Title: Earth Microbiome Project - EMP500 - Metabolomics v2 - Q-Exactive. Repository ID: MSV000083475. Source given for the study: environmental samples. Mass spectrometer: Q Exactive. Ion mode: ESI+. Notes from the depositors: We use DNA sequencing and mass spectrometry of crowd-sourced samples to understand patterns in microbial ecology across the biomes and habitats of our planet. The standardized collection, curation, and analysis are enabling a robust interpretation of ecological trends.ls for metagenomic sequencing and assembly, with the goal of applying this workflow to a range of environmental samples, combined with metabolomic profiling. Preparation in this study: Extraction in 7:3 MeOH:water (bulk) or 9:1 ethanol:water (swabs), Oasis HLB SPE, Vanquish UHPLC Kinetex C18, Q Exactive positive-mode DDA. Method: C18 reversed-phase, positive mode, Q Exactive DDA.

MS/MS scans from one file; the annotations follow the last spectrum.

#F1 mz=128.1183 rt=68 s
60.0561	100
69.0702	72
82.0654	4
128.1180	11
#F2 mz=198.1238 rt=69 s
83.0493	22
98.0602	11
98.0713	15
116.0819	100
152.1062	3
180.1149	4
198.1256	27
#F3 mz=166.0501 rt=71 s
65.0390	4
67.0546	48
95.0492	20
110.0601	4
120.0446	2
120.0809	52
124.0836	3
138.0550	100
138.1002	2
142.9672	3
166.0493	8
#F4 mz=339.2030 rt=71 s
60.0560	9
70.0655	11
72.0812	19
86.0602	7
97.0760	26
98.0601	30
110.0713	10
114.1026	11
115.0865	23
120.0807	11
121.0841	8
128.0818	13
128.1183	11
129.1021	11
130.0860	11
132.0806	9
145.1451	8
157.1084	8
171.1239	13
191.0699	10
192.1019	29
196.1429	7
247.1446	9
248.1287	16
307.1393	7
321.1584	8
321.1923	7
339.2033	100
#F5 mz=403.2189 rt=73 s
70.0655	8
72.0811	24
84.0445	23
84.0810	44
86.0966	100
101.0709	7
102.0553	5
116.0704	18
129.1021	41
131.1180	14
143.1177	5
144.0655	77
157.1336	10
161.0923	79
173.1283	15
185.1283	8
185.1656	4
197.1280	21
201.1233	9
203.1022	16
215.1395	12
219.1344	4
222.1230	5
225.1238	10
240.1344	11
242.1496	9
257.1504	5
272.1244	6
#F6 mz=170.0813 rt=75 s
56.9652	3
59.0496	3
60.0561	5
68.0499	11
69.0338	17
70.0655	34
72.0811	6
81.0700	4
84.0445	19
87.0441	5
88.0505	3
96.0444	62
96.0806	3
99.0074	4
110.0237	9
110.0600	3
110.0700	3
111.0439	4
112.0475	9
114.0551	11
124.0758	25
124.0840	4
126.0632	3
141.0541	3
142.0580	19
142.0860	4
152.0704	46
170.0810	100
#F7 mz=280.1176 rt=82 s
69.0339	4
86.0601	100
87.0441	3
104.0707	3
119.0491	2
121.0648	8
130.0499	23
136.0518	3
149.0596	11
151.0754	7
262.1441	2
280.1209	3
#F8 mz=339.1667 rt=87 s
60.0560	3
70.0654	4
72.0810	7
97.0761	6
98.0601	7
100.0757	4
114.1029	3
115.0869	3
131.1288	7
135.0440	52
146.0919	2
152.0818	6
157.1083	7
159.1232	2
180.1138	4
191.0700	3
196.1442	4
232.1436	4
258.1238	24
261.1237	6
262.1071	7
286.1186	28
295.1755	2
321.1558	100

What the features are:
F1 (128.1183): C6H14N3+; most likely C6H13N3 as [M+H]+. No structure assigned.
Annotated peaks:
  69.0702 = C5H9+ loss of CH5N3
  82.0654 = C5H8N+ loss of CH6N2
  128.1180 = C6H14N3+ precursor
Ranked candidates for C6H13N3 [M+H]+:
  Galegine, CC(C)=CCNC(=N)N 14%
  none of these 86%
F2 (198.1238): Ion formula C9H16N3O2+; adduct and structure open.
Annotated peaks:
  83.0493 = C5H7O+ loss of C4H9N3O
  98.0602 = C5H8NO+ loss of C4H8N2O
  98.0713 = C4H8N3+ loss of C5H8O2
  116.0819 = C4H10N3O+ loss of C5H6O
  198.1256 = C9H16N3O2+ precursor
F3 (166.0501): Ion formula C8H8NO3+; adduct and structure open.
Annotated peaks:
  67.0546 = C5H7+ loss of C3HNO3
  95.0492 = C6H7O+ loss of C2HNO2
  138.0550 = C7H8NO2+ loss of CO
  166.0493 = C8H8NO3+ precursor
F4 (339.2030): Ion formula probably C16H27N4O4+.
Annotated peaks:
  70.0655 = C4H8N+
  72.0812 = C4H10N+
  86.0602 = C4H8NO+
  97.0760 = C5H9N2+
  98.0601 = C5H8NO+
  110.0713 = C5H8N3+
  114.1026 = C5H12N3+
  115.0865 = C5H11N2O+
  120.0807 = C8H10N+
  128.0818 = C5H10N3O+
  128.1183 = C6H14N3+
  129.1021 = C6H13N2O+
  130.0860 = C6H12NO2+
  132.0806 = C9H10N+
  145.1451 = C6H17N4+ loss of C10H10O4
  157.1084 = C6H13N4O+ loss of C10H14O3
  171.1239 = C7H15N4O+ loss of C9H12O3
  191.0699 = C11H11O3+ loss of C5H16N4O
  192.1019 = C11H14NO2+ loss of C5H13N3O2
  247.1446 = C14H19N2O2+ loss of C2H8N2O2
  248.1287 = C14H18NO3+ loss of C2H9N3O
  321.1923 = C16H25N4O3+ loss of H2O
  339.2033 = C16H27N4O4+ precursor
F5 (403.2189): C17H31N4O7+; most likely C17H30N4O7 as [M+H]+. No structure assigned.
Annotated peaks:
  70.0655 = C4H8N+
  72.0811 = C4H10N+
  84.0445 = C4H6NO+
  84.0810 = C5H10N+
  86.0966 = C5H12N+
  101.0709 = C4H9N2O+
  102.0553 = C4H8NO2+
  116.0704 = C5H10NO2+
  129.1021 = C6H13N2O+
  131.1180 = C6H15N2O+
  143.1177 = C7H15N2O+
  144.0655 = C6H10NO3+
  157.1336 = C8H17N2O+
  161.0923 = C6H13N2O3+
  173.1283 = C8H17N2O2+
  185.1283 = C9H17N2O2+
  185.1656 = C10H21N2O+
  197.1280 = C10H17N2O2+
  201.1233 = C9H17N2O3+
  203.1022 = C8H15N2O4+
  215.1395 = C10H19N2O3+ loss of C7H12N2O4
  219.1344 = C9H19N2O4+ loss of C8H12N2O3
  222.1230 = C11H16N3O2+ loss of C6H15NO5
  225.1238 = C11H17N2O3+ loss of C6H14N2O4
  240.1344 = C11H18N3O3+ loss of C6H13NO4
  242.1496 = C11H20N3O3+ loss of C6H11NO4
  257.1504 = C12H21N2O4+ loss of C5H10N2O3
  272.1244 = C11H18N3O5+ loss of C6H13NO2
F6 (170.0813): Ion formula C8H12NO3+; adduct and structure open.
Annotated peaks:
  59.0496 = C3H7O+ loss of C5H5NO2
  68.0499 = C4H6N+ loss of C4H6O3
  69.0338 = C4H5O+ loss of C4H7NO2
  70.0655 = C4H8N+ loss of C4H4O3
  72.0811 = C4H10N+ loss of C4H2O3
  81.0700 = C6H9+ loss of C2H3NO3
  84.0445 = C4H6NO+ loss of C4H6O2
  87.0441 = C4H7O2+ loss of C4H5NO
  96.0444 = C5H6NO+ loss of C3H6O2
  96.0806 = C6H10N+ loss of C2H2O3
  99.0074 = C4H3O3+ loss of C4H9N
  110.0237 = C5H4NO2+ loss of C3H8O
  110.0600 = C6H8NO+ loss of C2H4O2
  111.0439 = C6H7O2+ loss of C2H5NO
  114.0551 = C5H8NO2+ loss of C3H4O
  124.0758 = C7H10NO+ loss of CH2O2
  141.0541 = C7H9O3+ loss of CH3N
  142.0860 = C7H12NO2+ loss of CO
  152.0704 = C8H10NO2+ loss of H2O
  170.0810 = C8H12NO3+ precursor
F7 (280.1176): Ion formula C14H18NO5+; adduct and structure open.
Annotated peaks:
  69.0339 = C4H5O+
  86.0601 = C4H8NO+ loss of C10H10O4
  121.0648 = C8H9O+ loss of C6H9NO4
  130.0499 = C5H8NO3+ loss of C9H10O2
  149.0596 = C9H9O2+ loss of C5H9NO3
  151.0754 = C9H11O2+ loss of C5H7NO3
  280.1209 = C14H18NO5+ precursor
F8 (339.1667): C15H23N4O5+; most likely C15H22N4O5 as [M+H]+. No structure assigned.
Annotated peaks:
  70.0654 = C4H8N+
  72.0810 = C4H10N+
  97.0761 = C5H9N2+
  98.0601 = C5H8NO+
  100.0757 = C5H10NO+
  131.1288 = C5H15N4+
  135.0440 = C8H7O2+
  152.0818 = C7H10N3O+ loss of C8H13NO4
  157.1083 = C6H13N4O+ loss of C9H10O4
  180.1138 = C9H14N3O+ loss of C6H9NO4
  196.1442 = C10H18N3O+ loss of C5H5NO4
  232.1436 = C13H18N3O+ loss of C2H5NO4
  258.1238 = C14H16N3O2+ loss of CH7NO3
  261.1237 = C14H17N2O3+ loss of CH6N2O2
  262.1071 = C14H16NO4+ loss of CH7N3O
  286.1186 = C15H16N3O3+ loss of 2 H2O + NH3
  321.1558 = C15H21N4O4+ loss of H2O
